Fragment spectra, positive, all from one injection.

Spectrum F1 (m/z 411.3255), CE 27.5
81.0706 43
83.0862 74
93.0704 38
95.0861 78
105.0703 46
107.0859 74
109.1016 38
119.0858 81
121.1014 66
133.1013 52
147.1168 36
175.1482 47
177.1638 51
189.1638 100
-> The ion is C28H43O2+.
Assigned peaks: 81.0706 C6H9+; 83.0862 C6H11+; 93.0704 C7H9+; 95.0861 C7H11+; 105.0703 C8H9+; 107.0859 C8H11+; 109.1016 C8H13+; 119.0858 C9H11+; 121.1014 C9H13+; 133.1013 C10H13+; 147.1168 C11H15+; 175.1482 C13H19+; 177.1638 C13H21+; 189.1638 C14H21+
Candidates for C28H44O3 [M+H-H2O]+, with the chance of each: 6% CC1CCCC2(C(=O)O)CCC3(C)C(=CCC4C5(C)CCC(O)C(C)C5CCC43C)C12; 4% CC1CCC2(C(=O)O)CCC3(C)C(=CCC4C5(C)CCC(O)CC5CCC43C)C2C1C; 90% none of these

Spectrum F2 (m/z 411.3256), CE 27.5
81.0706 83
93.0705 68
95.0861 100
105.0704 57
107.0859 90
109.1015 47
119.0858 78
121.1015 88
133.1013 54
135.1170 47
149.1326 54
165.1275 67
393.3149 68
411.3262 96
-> The ion is C28H43O2+.
Assigned peaks: 81.0706 C6H9+; 93.0705 C7H9+; 95.0861 C7H11+; 105.0704 C8H9+; 107.0859 C8H11+; 109.1015 C8H13+; 119.0858 C9H11+; 121.1015 C9H13+; 133.1013 C10H13+; 135.1170 C10H15+; 149.1326 C11H17+; 165.1275 C11H17O+; 393.3149 C28H41O+ (H2O lost); 411.3262 C28H43O2+ precursor

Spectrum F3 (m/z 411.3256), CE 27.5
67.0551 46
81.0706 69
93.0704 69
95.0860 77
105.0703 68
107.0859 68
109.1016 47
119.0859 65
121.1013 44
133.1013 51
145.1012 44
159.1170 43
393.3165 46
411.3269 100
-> The ion is C28H43O2+.
Assigned peaks: 67.0551 C5H7+; 81.0706 C6H9+; 93.0704 C7H9+; 95.0860 C7H11+; 105.0703 C8H9+; 107.0859 C8H11+; 109.1016 C8H13+; 119.0859 C9H11+; 121.1013 C9H13+; 133.1013 C10H13+; 145.1012 C11H13+; 159.1170 C12H15+; 393.3165 C28H41O+ (H2O lost); 411.3269 C28H43O2+ precursor

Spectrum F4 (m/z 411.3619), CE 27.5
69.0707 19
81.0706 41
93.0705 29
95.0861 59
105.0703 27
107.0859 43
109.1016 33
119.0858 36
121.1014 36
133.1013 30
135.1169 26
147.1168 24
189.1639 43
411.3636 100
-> The ion is C29H47O+. Likely class: Prenol lipids.
Assigned peaks: 69.0707 C5H9+; 81.0706 C6H9+; 93.0705 C7H9+; 95.0861 C7H11+; 105.0703 C8H9+; 107.0859 C8H11+; 109.1016 C8H13+; 119.0858 C9H11+; 121.1014 C9H13+; 133.1013 C10H13+; 135.1169 C10H15+; 147.1168 C11H15+; 189.1639 C14H21+; 411.3636 C29H47O+ precursor

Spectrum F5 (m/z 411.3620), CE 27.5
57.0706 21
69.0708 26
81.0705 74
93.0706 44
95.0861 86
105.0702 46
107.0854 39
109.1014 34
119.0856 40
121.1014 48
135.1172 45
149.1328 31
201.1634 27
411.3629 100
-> The ion is C29H47O+. Likely class: Steroids and steroid derivatives.
Assigned peaks: 57.0706 C4H9+; 69.0708 C5H9+; 81.0705 C6H9+; 93.0706 C7H9+; 95.0861 C7H11+; 105.0702 C8H9+; 107.0854 C8H11+; 109.1014 C8H13+; 119.0856 C9H11+; 121.1014 C9H13+; 135.1172 C10H15+; 149.1328 C11H17+; 201.1634 C15H21+; 411.3629 C29H47O+ precursor

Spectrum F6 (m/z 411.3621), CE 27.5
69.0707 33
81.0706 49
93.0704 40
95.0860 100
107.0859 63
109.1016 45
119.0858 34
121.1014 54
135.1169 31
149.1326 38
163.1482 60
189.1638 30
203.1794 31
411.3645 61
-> The ion is C29H47O+. Likely class: Prenol lipids.
Assigned peaks: 69.0707 C5H9+; 81.0706 C6H9+; 93.0704 C7H9+; 95.0860 C7H11+; 107.0859 C8H11+; 109.1016 C8H13+; 119.0858 C9H11+; 121.1014 C9H13+; 135.1169 C10H15+; 149.1326 C11H17+; 163.1482 C12H19+; 189.1638 C14H21+; 203.1794 C15H23+; 411.3645 C29H47O+ precursor

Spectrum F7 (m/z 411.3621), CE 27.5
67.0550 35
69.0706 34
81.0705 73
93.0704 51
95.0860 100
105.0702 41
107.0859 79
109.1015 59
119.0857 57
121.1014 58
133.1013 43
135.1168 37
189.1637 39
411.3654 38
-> The ion is C29H47O+.
Assigned peaks: 67.0550 C5H7+; 69.0706 C5H9+; 81.0705 C6H9+; 93.0704 C7H9+; 95.0860 C7H11+; 105.0702 C8H9+; 107.0859 C8H11+; 109.1015 C8H13+; 119.0857 C9H11+; 121.1014 C9H13+; 133.1013 C10H13+; 135.1168 C10H15+; 189.1637 C14H21+; 411.3654 C29H47O+ precursor

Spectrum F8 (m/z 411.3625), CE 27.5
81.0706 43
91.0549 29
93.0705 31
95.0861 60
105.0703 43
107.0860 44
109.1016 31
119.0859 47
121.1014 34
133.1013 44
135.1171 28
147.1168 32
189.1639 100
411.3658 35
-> The ion is C29H47O+. Likely class: Prenol lipids.
Assigned peaks: 81.0706 C6H9+; 91.0549 C7H7+; 93.0705 C7H9+; 95.0861 C7H11+; 105.0703 C8H9+; 107.0860 C8H11+; 109.1016 C8H13+; 119.0859 C9H11+; 121.1014 C9H13+; 133.1013 C10H13+; 135.1171 C10H15+; 147.1168 C11H15+; 189.1639 C14H21+; 411.3658 C29H47O+ precursor

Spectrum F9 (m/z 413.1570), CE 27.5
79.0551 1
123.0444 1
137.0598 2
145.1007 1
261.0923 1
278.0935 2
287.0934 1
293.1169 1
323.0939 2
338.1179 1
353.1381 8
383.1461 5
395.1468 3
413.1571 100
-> Likely formula C21H26O7 ([M+Na]+, ion C21H26NaO7+).
Assigned peaks: 79.0551 C6H7+; 123.0444 C7H7O2+; 137.0598 C8H9O2+; 145.1007 C11H13+; 261.0923 C18H13O2+; 278.0935 C18H14O3+•; 293.1169 C19H17O3+; 353.1381 C21H21O5+ (H5NaO2 lost); 383.1461 C20H24NaO6+ (CH2O lost); 395.1468 C21H24NaO6+ (H2O lost); 413.1571 C21H26NaO7+ precursor

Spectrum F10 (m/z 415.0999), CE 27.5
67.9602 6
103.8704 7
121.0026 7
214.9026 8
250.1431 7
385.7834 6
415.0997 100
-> Unknown.

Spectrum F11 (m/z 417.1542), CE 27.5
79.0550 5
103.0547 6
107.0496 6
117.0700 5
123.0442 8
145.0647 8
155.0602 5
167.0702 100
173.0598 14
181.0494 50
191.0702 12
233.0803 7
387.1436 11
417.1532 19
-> The ion is C22H25O8+. Likely class: Furanoid lignans.
Assigned peaks: 79.0550 C6H7+; 103.0547 C8H7+; 107.0496 C7H7O+; 117.0700 C9H9+; 123.0442 C7H7O2+; 145.0647 C10H9O+; 167.0702 C9H11O3+; 173.0598 C11H9O2+; 181.0494 C9H9O4+; 191.0702 C11H11O3+; 233.0803 C13H13O4+; 387.1436 C21H23O7+ (CH2O lost); 417.1532 C22H25O8+ precursor

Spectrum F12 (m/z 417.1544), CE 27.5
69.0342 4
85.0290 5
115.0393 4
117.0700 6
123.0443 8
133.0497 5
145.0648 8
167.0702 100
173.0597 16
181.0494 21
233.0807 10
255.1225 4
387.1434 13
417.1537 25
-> The ion is C22H25O8+.
Assigned peaks: 69.0342 C4H5O+; 85.0290 C4H5O2+; 115.0393 C5H7O3+; 117.0700 C9H9+; 123.0443 C7H7O2+; 133.0497 C5H9O4+; 145.0648 C10H9O+; 167.0702 C9H11O3+; 173.0597 C11H9O2+; 181.0494 C9H9O4+; 233.0807 C13H13O4+; 255.1225 C13H19O5+; 387.1434 C21H23O7+ (CH2O lost); 417.1537 C22H25O8+ precursor
Candidates for C22H26O9 [M+H-H2O]+, with the chance of each: 34% Ciwujiatone, COc1cc(C(=O)C2COC(c3cc(OC)c(O)c(OC)c3)C2CO)cc(OC)c1O; 66% none of these

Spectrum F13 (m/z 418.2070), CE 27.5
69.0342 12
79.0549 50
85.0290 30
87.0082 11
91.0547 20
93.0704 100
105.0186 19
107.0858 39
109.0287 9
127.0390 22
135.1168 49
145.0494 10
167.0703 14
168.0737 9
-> Likely formula C19H28O9 ([M+NH4]+, ion C19H32NO9+). Likely class: Prenol lipids.
Assigned peaks: 69.0342 C4H5O+; 79.0549 C6H7+; 85.0290 C4H5O2+; 87.0082 C3H3O3+; 91.0547 C7H7+; 93.0704 C7H9+; 105.0186 C3H5O4+; 107.0858 C8H11+; 109.0287 C6H5O2+; 127.0390 C6H7O3+; 135.1168 C10H15+; 145.0494 C6H9O4+; 167.0703 C9H11O3+

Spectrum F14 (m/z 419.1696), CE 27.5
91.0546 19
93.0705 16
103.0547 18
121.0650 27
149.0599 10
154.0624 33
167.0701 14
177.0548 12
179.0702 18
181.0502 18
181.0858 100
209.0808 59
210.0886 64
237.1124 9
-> The ion is C22H27O8+.
Assigned peaks: 91.0546 C7H7+; 93.0705 C7H9+; 103.0547 C8H7+; 121.0650 C8H9O+; 149.0599 C9H9O2+; 154.0624 C8H10O3+•; 167.0701 C9H11O3+; 177.0548 C10H9O3+; 179.0702 C10H11O3+; 181.0502 C9H9O4+; 181.0858 C10H13O3+; 209.0808 C11H13O4+; 210.0886 C11H14O4+•; 237.1124 C13H17O4+

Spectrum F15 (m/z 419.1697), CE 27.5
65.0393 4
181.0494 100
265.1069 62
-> Likely formula C22H26O8 ([M+H]+, ion C22H27O8+).
Assigned peaks: 65.0393 C5H5+; 181.0494 C9H9O4+; 265.1069 C14H17O5+
Candidates for C22H26O8 [M+H]+, with the chance of each: 11% COc1cc(C(=O)C2COC(c3cc(OC)c(O)c(OC)c3)C2C)cc(OC)c1O (in silico); 89% none of these

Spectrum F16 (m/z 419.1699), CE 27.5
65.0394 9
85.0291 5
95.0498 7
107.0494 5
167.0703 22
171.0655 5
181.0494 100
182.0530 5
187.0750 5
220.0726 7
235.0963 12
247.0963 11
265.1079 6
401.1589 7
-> Likely formula C22H26O8 ([M+H]+, ion C22H27O8+).
Assigned peaks: 65.0394 C5H5+; 85.0291 C4H5O2+; 95.0498 C6H7O+; 107.0494 C7H7O+; 167.0703 C9H11O3+; 171.0655 C8H11O4+; 181.0494 C9H9O4+; 187.0750 C12H11O2+; 235.0963 C13H15O4+; 247.0963 C14H15O4+; 265.1079 C14H17O5+; 401.1589 C22H25O7+ (H2O lost)
Candidates for C22H26O8 [M+H]+, with the chance of each: 11% COc1cc(C(=O)C2COC(c3cc(OC)c(O)c(OC)c3)C2C)cc(OC)c1O (in silico); 89% none of these

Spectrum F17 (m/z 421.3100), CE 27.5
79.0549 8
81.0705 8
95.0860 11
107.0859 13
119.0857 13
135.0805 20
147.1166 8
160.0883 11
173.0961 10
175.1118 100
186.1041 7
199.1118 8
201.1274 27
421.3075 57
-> No annotation.

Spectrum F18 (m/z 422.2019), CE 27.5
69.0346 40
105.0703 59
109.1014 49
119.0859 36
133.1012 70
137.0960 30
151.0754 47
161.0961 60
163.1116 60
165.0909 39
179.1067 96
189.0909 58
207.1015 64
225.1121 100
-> The ion is C18H32NO10+.
Assigned peaks: 105.0703 C8H9+; 109.1014 C8H13+; 119.0859 C9H11+; 133.1012 C10H13+; 137.0960 C9H13O+; 151.0754 C9H11O2+; 161.0961 C11H13O+; 163.1116 C11H15O+; 165.0909 C10H13O2+; 179.1067 C11H15O2+; 189.0909 C12H13O2+; 207.1015 C12H15O3+; 225.1121 C12H17O4+

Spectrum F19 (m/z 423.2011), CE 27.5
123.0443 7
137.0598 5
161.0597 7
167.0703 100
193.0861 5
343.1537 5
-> Likely formula C22H30O8 ([M+H]+, ion C22H31O8+).
Assigned peaks: 123.0443 C7H7O2+; 137.0598 C8H9O2+; 161.0597 C10H9O2+; 167.0703 C9H11O3+; 193.0861 C11H13O3+; 343.1537 C20H23O5+ (C2H8O3 lost)
Candidates for C22H30O8 [M+H]+, with the chance of each: 13% 5,5'-Dimethoxysecoisolariciresinol, COc1cc(CC(CO)C(CO)Cc2cc(OC)c(O)c(OC)c2)cc(OC)c1O; 8% COc1cc(CC(CO)Oc2c(OC)cc(CCCO)cc2OC)cc(OC)c1O (in silico); 79% none of these

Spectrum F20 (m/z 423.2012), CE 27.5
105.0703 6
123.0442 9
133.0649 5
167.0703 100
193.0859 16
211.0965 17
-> Likely formula C22H30O8 ([M+H]+, ion C22H31O8+).
Assigned peaks: 105.0703 C8H9+; 123.0442 C7H7O2+; 133.0649 C9H9O+; 167.0703 C9H11O3+; 193.0859 C11H13O3+; 211.0965 C11H15O4+
Candidates for C22H30O8 [M+H]+, with the chance of each: 13% 5,5'-Dimethoxysecoisolariciresinol, COc1cc(CC(CO)C(CO)Cc2cc(OC)c(O)c(OC)c2)cc(OC)c1O; 8% COc1cc(CC(CO)Oc2c(OC)cc(CCCO)cc2OC)cc(OC)c1O (in silico); 79% none of these

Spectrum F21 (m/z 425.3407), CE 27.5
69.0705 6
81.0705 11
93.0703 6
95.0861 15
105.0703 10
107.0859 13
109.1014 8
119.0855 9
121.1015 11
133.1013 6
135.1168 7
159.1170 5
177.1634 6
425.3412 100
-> The ion is C29H45O2+.
Assigned peaks: 69.0705 C5H9+; 81.0705 C6H9+; 93.0703 C7H9+; 95.0861 C7H11+; 105.0703 C8H9+; 107.0859 C8H11+; 109.1014 C8H13+; 119.0855 C9H11+; 121.1015 C9H13+; 133.1013 C10H13+; 135.1168 C10H15+; 159.1170 C12H15+; 177.1634 C13H21+; 425.3412 C29H45O2+ precursor

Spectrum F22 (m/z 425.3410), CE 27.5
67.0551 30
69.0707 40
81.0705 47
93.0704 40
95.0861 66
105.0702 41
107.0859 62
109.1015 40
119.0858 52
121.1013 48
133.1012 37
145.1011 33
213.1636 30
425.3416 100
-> The ion is C29H45O2+.
Assigned peaks: 67.0551 C5H7+; 69.0707 C5H9+; 81.0705 C6H9+; 93.0704 C7H9+; 95.0861 C7H11+; 105.0702 C8H9+; 107.0859 C8H11+; 109.1015 C8H13+; 119.0858 C9H11+; 121.1013 C9H13+; 133.1012 C10H13+; 145.1011 C11H13+; 213.1636 C16H21+; 425.3416 C29H45O2+ precursor

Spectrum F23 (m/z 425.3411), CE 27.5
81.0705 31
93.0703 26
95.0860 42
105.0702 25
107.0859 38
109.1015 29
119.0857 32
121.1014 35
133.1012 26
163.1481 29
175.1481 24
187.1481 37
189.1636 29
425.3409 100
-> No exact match. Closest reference: methyl betulonate, C=C(C)C1CCC2(C(=O)OC)CCC3(C)C(CCC4C5(C)CCC(=O)C(C)(C)C5CCC43C)C12 ([M+H-H2O]+ 451.3571), shifted by -26.0157 (-C2H2). Ion formula C29H45O2+.
Assigned peaks: 81.0705 C6H9+; 93.0703 C7H9+; 95.0860 C7H11+; 105.0702 C8H9+; 107.0859 C8H11+; 109.1015 C8H13+; 119.0857 C9H11+; 121.1014 C9H13+; 133.1012 C10H13+; 163.1481 C12H19+; 175.1481 C13H19+; 187.1481 C14H19+; 189.1636 C14H21+; 425.3409 C29H45O2+ precursor

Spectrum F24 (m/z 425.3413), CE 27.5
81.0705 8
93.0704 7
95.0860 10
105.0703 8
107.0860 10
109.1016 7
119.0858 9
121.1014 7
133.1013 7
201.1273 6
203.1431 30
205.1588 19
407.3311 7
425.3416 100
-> Likely formula C29H44O2 ([M+H]+, ion C29H45O2+). Likely class: Prenol lipids.
Assigned peaks: 81.0705 C6H9+; 93.0704 C7H9+; 95.0860 C7H11+; 105.0703 C8H9+; 107.0860 C8H11+; 109.1016 C8H13+; 119.0858 C9H11+; 121.1014 C9H13+; 133.1013 C10H13+; 201.1273 C14H17O+; 203.1431 C14H19O+; 205.1588 C14H21O+; 407.3311 C29H43O+ (H2O lost); 425.3416 C29H45O2+ precursor

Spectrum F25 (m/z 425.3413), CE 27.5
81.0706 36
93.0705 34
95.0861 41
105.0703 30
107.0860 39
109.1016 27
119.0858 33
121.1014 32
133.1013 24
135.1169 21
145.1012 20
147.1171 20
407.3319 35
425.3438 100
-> The ion is C29H45O2+.
Assigned peaks: 81.0706 C6H9+; 93.0705 C7H9+; 95.0861 C7H11+; 105.0703 C8H9+; 107.0860 C8H11+; 109.1016 C8H13+; 119.0858 C9H11+; 121.1014 C9H13+; 133.1013 C10H13+; 135.1169 C10H15+; 145.1012 C11H13+; 147.1171 C11H15+; 407.3319 C29H43O+ (H2O lost); 425.3438 C29H45O2+ precursor

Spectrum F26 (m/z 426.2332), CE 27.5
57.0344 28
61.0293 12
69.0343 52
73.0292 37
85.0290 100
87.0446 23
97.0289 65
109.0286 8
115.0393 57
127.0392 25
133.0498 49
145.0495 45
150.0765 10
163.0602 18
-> Likely formula C18H32O10 ([M+NH4]+, ion C18H36NO10+). Likely class: Fatty Acyls.
Assigned peaks: 57.0344 C3H5O+; 61.0293 C2H5O2+; 69.0343 C4H5O+; 73.0292 C3H5O2+; 85.0290 C4H5O2+; 87.0446 C4H7O2+; 97.0289 C5H5O2+; 109.0286 C6H5O2+; 115.0393 C5H7O3+; 127.0392 C6H7O3+; 133.0498 C5H9O4+; 145.0495 C6H9O4+; 150.0765 C5H12NO4+; 163.0602 C6H11O5+
Candidates for C18H32O10 [M+NH4]+, with the chance of each: 10% CCCC=CCCOC1OC(COC2OCC(O)C(O)C2O)C(O)C(O)C1O (in silico); 3% C=CC(CCCC)OC1OC(COC2OCC(O)C(O)C2O)C(O)C(O)C1O (in silico); 87% none of these

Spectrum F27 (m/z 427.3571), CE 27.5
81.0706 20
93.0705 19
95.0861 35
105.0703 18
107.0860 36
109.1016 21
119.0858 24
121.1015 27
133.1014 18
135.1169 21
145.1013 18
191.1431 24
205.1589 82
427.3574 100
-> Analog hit: Dipterocarpol | CC(C)=CCCC(C)(O)C1CCC2(C)C1CCC1C3(C)CCC(=O)C(C)(C)C3CCC12C | [M+H-H2O]+ | delta +1.9793 | +O -CH2. Ion formula C29H47O2+. Treat the relationship as a lead only.
Assigned peaks: 81.0706 C6H9+; 93.0705 C7H9+; 95.0861 C7H11+; 105.0703 C8H9+; 107.0860 C8H11+; 109.1016 C8H13+; 119.0858 C9H11+; 121.1015 C9H13+; 133.1014 C10H13+; 135.1169 C10H15+; 145.1013 C11H13+; 191.1431 C13H19O+; 205.1589 C14H21O+; 427.3574 C29H47O2+ precursor

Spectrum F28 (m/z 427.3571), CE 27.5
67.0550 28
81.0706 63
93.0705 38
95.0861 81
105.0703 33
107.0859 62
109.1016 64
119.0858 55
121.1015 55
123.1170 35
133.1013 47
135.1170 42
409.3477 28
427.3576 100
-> The ion is C29H47O2+.
Assigned peaks: 67.0550 C5H7+; 81.0706 C6H9+; 93.0705 C7H9+; 95.0861 C7H11+; 105.0703 C8H9+; 107.0859 C8H11+; 109.1016 C8H13+; 119.0858 C9H11+; 121.1015 C9H13+; 123.1170 C9H15+; 133.1013 C10H13+; 135.1170 C10H15+; 409.3477 C29H45O+ (H2O lost); 427.3576 C29H47O2+ precursor

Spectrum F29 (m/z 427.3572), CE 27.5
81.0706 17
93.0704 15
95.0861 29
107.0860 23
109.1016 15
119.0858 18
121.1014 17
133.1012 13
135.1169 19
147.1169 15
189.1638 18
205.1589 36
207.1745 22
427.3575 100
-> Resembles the [M+H-H2O]+ spectrum of Dipterocarpol (CC(C)=CCCC(C)(O)C1CCC2(C)C1CCC1C3(C)CCC(=O)C(C)(C)C3CCC12C, m/z 425.3778); the precursor differs by +O -CH2. Ion formula C29H47O2+. The scaffold is a hypothesis.
Assigned peaks: 81.0706 C6H9+; 93.0704 C7H9+; 95.0861 C7H11+; 107.0860 C8H11+; 109.1016 C8H13+; 119.0858 C9H11+; 121.1014 C9H13+; 133.1012 C10H13+; 135.1169 C10H15+; 147.1169 C11H15+; 189.1638 C14H21+; 205.1589 C14H21O+; 207.1745 C14H23O+; 427.3575 C29H47O2+ precursor

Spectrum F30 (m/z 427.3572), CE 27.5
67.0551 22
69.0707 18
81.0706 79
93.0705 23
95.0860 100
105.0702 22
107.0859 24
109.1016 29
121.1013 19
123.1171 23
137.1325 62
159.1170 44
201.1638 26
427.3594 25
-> The ion is C29H47O2+.
Assigned peaks: 67.0551 C5H7+; 69.0707 C5H9+; 81.0706 C6H9+; 93.0705 C7H9+; 95.0860 C7H11+; 105.0702 C8H9+; 107.0859 C8H11+; 109.1016 C8H13+; 121.1013 C9H13+; 123.1171 C9H15+; 137.1325 C10H17+; 159.1170 C12H15+; 201.1638 C15H21+; 427.3594 C29H47O2+ precursor

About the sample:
Study organism: Callistemon rigidus
Acquired on: Q Exactive
Study: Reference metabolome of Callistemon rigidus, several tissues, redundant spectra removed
